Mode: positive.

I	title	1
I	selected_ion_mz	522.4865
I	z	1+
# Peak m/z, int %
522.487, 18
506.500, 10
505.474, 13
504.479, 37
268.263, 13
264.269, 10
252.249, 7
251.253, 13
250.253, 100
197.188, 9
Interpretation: Ion formula C33H64NO3+; adduct and structure open. Class: Sphingolipids. Retention time: 555 s.

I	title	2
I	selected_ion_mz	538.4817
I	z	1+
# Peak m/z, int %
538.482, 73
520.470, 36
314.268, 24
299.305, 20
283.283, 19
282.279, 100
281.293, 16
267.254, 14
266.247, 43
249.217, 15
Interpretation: Ion formula C33H64NO4+; adduct and structure open. Retention time: 504 s.

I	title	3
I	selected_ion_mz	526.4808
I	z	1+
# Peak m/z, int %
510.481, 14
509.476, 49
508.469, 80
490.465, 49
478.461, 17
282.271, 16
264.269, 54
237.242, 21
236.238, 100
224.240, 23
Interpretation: Ion formula C32H64NO4+; adduct and structure open. Retention time: 541 s.

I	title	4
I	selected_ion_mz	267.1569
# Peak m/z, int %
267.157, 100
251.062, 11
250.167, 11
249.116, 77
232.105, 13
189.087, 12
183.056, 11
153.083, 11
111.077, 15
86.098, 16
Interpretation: No confident match or formula. Retention time: 151 s.

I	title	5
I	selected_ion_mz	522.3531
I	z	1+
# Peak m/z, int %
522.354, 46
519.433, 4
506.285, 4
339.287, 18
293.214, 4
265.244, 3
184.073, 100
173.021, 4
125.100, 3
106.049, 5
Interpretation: Ion formula C26H53NO7P+; adduct and structure open. Class: Glycerophospholipids. Retention time: 354 s.

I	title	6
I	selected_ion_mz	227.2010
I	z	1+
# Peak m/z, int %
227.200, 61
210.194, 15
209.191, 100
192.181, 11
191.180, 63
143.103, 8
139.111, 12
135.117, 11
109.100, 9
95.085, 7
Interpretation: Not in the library, but it fragments like delta-Tridecalactone (CCCCCCCCC1CCCC(=O)O1) offset by +14.0157 = +CH2. That gives C14H26O2 ([M+H]+). Most simply one more CH2 (methylated form or homolog), position undetermined. The scaffold is a hypothesis. Retention time: 391 s.

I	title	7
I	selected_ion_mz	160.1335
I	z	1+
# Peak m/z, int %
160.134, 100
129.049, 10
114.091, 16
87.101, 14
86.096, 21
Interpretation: Assigned ions: 114.091 C6H12NO+, 86.096 C5H12N+. Ion formula C8H18NO2+; adduct and structure open. Retention time: 133 s.

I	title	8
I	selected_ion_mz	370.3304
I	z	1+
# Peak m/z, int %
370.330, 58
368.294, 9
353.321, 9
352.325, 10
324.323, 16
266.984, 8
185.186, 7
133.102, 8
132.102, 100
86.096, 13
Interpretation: Ion formula C22H44NO3+; adduct and structure open. Retention time: 456 s.

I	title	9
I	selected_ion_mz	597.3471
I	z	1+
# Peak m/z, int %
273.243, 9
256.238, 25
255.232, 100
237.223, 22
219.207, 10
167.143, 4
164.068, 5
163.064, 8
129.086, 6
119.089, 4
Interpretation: Likely formula C28H52O13 ([M+H]+, ion C28H53O13+). Retention time: 267 s.

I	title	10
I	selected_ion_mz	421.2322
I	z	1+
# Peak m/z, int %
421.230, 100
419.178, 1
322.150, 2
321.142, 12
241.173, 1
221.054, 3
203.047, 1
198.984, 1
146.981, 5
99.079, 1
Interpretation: Assigned ions: 321.142 C12H27NaO6P+, 221.054 C6H15NaO5P+, 146.981 C2H5NaO4P+. Likely formula C18H39O7P ([M+Na]+, ion C18H39NaO7P+). Class: Organic phosphoric acids and derivatives. Retention time: 370 s.
Candidates for C18H39O7P [M+Na]+, with the chance of each: 0.17 Tri(butoxyethyl)phosphate, CCCCOCCOP(=O)(OCCOCCCC)OCCOCCCC; 0.83 none of these

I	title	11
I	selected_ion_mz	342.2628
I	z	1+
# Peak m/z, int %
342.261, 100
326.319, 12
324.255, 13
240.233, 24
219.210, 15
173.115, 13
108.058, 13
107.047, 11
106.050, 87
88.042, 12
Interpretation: Ion formula C19H36NO4+; adduct and structure open. Retention time: 334 s.

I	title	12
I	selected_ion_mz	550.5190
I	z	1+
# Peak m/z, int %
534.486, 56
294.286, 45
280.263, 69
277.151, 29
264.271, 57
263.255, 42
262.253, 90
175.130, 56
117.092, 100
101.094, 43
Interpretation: Level 3: Cer 35:2;O2 | C35H67NO3 | [M+H]+. Only the total of carbons and double bonds is known. Retention time: 553 s.

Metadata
Sample origin: Homo sapiens
Instrument: maXis
Study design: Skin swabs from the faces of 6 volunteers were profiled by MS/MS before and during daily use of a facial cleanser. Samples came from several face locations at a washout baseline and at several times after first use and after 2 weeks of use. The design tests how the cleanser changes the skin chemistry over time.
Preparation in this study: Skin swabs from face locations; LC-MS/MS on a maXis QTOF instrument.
Sample metadata: material: facial skin swab; time: day 14, 4 hours after use; treatment: Colgate facial cleanser
Data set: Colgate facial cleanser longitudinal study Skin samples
Keywords: Facial cleanser, skin, temporal
